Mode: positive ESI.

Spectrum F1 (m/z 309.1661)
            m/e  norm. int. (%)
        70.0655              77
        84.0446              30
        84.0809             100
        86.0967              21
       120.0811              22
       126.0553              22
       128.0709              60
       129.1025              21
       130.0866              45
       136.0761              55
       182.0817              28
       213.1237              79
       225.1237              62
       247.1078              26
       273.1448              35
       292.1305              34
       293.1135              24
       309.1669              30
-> C12H25N2O7+; most likely C12H24N2O7 as [M+H]+. No structure assigned. It comes off at 27 s.
Fragment ions: 70.0655 C4H8N+; 84.0446 C4H6NO+; 84.0809 C5H10N+; 86.0967 C5H12N+; 120.0811 C8H10N+; 126.0553 C6H8NO2+; 128.0709 C6H10NO2+; 129.1025 C6H13N2O+; 130.0866 C6H12NO2+; 136.0761 C8H10NO+; 182.0817 C9H12NO3+; 213.1237 C10H17N2O3+ (loss of C2H8O4); 225.1237 C11H17N2O3+ (loss of CH8O4); 273.1448 C12H21N2O5+ (loss of 2 H2O); 309.1669 C12H25N2O7+ (precursor)
Ranked candidates for C12H24N2O7 [M+H]+: fructosyl-lysine, NC(CCCCNCC(=O)C(O)C(O)C(O)CO)C(=O)O 18%; NC(CCCCNC(C=O)C(O)C(O)C(O)CO)C(=O)O 4%; Glucoselysine, NC(CCCCNC1C(O)OC(CO)C(O)C1O)C(=O)O 4%; NCCCCC(NC(C=O)C(O)C(O)C(O)CO)C(=O)O (in silico) 3%; other 71%

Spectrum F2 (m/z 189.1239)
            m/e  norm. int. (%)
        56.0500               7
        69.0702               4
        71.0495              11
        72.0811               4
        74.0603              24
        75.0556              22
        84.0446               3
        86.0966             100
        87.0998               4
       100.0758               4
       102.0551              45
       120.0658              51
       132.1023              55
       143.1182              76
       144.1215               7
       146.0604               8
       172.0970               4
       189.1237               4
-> C8H17N2O3+; most likely C8H16N2O3 as [M+H]+. No structure assigned. Class: Carboxylic acids and derivatives. It comes off at 33 s.
Fragment ions: 56.0500 C3H6N+; 71.0495 C4H7O+; 74.0603 C3H8NO+; 75.0556 C2H7N2O+; 86.0966 C5H12N+; 102.0551 C4H8NO2+ (loss of C4H9NO); 120.0658 C4H10NO3+ (loss of C4H7N); 132.1023 C6H14NO2+ (loss of C2H3NO); 143.1182 C7H15N2O+ (loss of CH2O2); 189.1237 C8H17N2O3+ (precursor)
Ranked candidates for C8H16N2O3 [M+H]+: Gly-Ile, CCC(C)C(NC(=O)CN)C(=O)O 14%; Gly-Leu, CC(C)CC(NC(=O)CN)C(=O)O 7%; other 79%

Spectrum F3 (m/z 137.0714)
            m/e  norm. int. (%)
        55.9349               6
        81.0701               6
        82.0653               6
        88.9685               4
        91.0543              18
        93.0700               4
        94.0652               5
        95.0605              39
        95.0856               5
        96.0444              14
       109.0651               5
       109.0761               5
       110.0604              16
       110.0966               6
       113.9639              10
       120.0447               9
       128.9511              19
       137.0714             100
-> Ion formula C7H9N2O+; adduct and structure open. It comes off at 38 s.
Fragment ions: 81.0701 C6H9+ (loss of CN2O); 82.0653 C5H8N+ (loss of C2HNO); 94.0652 C6H8N+ (loss of HNCO); 95.0605 C5H7N2+ (loss of C2H2O); 96.0444 C5H6NO+ (loss of C2H3N); 109.0761 C6H9N2+ (loss of CO); 110.0604 C6H8NO+ (loss of HCN); 120.0447 C7H6NO+ (loss of NH3); 137.0714 C7H9N2O+ (precursor)

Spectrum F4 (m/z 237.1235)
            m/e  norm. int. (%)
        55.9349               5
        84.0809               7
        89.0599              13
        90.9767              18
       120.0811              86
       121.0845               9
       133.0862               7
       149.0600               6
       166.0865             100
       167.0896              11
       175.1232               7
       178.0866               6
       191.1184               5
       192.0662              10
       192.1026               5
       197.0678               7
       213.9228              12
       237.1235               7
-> Ion formula C12H17N2O3+; adduct and structure open. Class: Carboxylic acids and derivatives. It comes off at 57 s.
Fragment ions: 84.0809 C5H10N+; 120.0811 C8H10N+; 149.0600 C9H9O2+ (loss of C3H8N2O); 166.0865 C9H12NO2+ (loss of C3H5NO); 175.1232 C11H15N2+ (loss of CH2O3); 178.0866 C10H12NO2+ (loss of C2H5NO); 191.1184 C11H15N2O+ (loss of CH2O2); 192.0662 C10H10NO3+ (loss of C2H7N); 192.1026 C11H14NO2+ (loss of CH3NO); 237.1235 C12H17N2O3+ (precursor)
Ranked candidates for C12H16N2O3 [M+H]+: Ala-phe, CC(N)C(=O)NC(Cc1ccccc1)C(=O)O 29%; 2-(ethylcarbamoylamino)-3-phenylpropanoic acid, CCNC(=O)NC(Cc1ccccc1)C(=O)O 8%; beta-Ala-Phe, NCCC(=O)NC(Cc1ccccc1)C(=O)O 3%; other 60%

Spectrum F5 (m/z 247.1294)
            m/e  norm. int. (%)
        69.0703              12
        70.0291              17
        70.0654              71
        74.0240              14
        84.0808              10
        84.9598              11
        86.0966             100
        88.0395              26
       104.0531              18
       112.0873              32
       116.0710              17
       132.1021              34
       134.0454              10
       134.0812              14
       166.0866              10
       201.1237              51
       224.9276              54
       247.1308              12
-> C10H19N2O5+; most likely C10H18N2O5 as [M+H]+. No structure assigned. Class: Carboxylic acids and derivatives. It comes off at 50 s.
Fragment ions: 69.0703 C5H9+; 70.0291 C3H4NO+; 70.0654 C4H8N+; 74.0240 C2H4NO2+; 84.0808 C5H10N+; 86.0966 C5H12N+; 88.0395 C3H6NO2+; 116.0710 C5H10NO2+; 132.1021 C6H14NO2+; 134.0454 C4H8NO4+; 134.0812 C5H12NO3+; 166.0866 C9H12NO2+ (loss of CH7NO3); 201.1237 C9H17N2O3+ (loss of CH2O2); 247.1308 C10H19N2O5+ (precursor)
Ranked candidates for C10H18N2O5 [M+H]+: Asp-Ile, CCC(C)C(NC(=O)C(N)CC(=O)O)C(=O)O 14%; aspartylleucine, CC(C)CC(NC(=O)C(N)CC(=O)O)C(=O)O 5%; beta-Asp-Ile, CCC(C)C(NC(=O)CC(N)C(=O)O)C(=O)O 5%; Leu-Asp, CC(C)CC(N)C(=O)NC(CC(=O)O)C(=O)O 4%; Ile-Asp, CCC(C)C(N)C(=O)NC(CC(=O)O)C(=O)O 4%; other 68%

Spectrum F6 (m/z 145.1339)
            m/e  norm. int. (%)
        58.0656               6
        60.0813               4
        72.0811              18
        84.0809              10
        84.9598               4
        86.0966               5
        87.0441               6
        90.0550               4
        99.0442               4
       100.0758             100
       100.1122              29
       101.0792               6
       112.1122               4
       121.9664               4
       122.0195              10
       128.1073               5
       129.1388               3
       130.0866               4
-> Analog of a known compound (CCCCCC(C)NN); mass difference +13.9793, +O -H2. Likely C7H16N2O, observed as [M+H]+. The formula is firmer than the structure. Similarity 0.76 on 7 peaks. It comes off at 30 s.
Fragment ions: 58.0656 C3H8N+ (loss of C4H9NO); 72.0811 C4H10N+ (loss of C3H7NO); 86.0966 C5H12N+ (loss of C2H5NO); 100.0758 C5H10NO+ (loss of C2H7N); 100.1122 C6H14N+ (loss of CH3NO); 128.1073 C7H14NO+ (loss of NH3)

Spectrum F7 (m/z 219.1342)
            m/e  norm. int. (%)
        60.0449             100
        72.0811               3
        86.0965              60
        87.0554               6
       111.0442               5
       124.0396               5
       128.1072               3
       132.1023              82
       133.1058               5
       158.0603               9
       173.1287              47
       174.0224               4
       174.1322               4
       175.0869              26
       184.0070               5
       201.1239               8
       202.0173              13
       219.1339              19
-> Neutral formula C9H18N2O4 ([M+H]+); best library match Serylleucine, SMILES CC(C)CC(NC(=O)C(N)CO)C(=O)O. The spectrum does not separate it from Ser-Ile (CCC(C)C(NC(=O)C(N)CO)C(=O)O). Compound class: Organic acids and derivatives > Carboxylic acids and derivatives. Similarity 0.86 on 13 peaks. It comes off at 32 s.
Fragment ions: 60.0449 C2H6NO+; 72.0811 C4H10N+; 86.0965 C5H12N+; 87.0554 C3H7N2O+; 128.1072 C7H14NO+ (loss of C2H5NO3); 132.1023 C6H14NO2+ (loss of C3H5NO2); 173.1287 C8H17N2O2+ (loss of CH2O2); 201.1239 C9H17N2O3+ (loss of H2O); 219.1339 C9H19N2O4+ (precursor)

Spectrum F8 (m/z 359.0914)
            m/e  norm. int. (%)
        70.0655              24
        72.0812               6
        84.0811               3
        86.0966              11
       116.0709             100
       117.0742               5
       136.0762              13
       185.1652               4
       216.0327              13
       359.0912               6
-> C14H19N2O7S+; most likely C14H18N2O7S as [M+H]+. No structure assigned. Class: Carboxylic acids and derivatives. It comes off at 47 s.
Fragment ions: 70.0655 C4H8N+; 72.0812 C4H10N+; 86.0966 C5H12N+; 116.0709 C5H10NO2+; 136.0762 C8H10NO+; 216.0327 C8H10NO4S+; 359.0912 C14H19N2O7S+ (precursor)
Ranked candidates for C14H18N2O7S [M+H]+: NC(Cc1ccc(OS(=O)(=O)O)cc1)C(=O)N1CCCC1C(=O)O (in silico) 21%; other 79%

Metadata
Organism: Homo sapiens
Acquired on: Q Exactive
Preparation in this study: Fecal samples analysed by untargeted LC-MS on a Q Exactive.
Material: feces
Clinical group: inflammatory bowel disease
Dataset: IBD Stool Samples Metabolomics
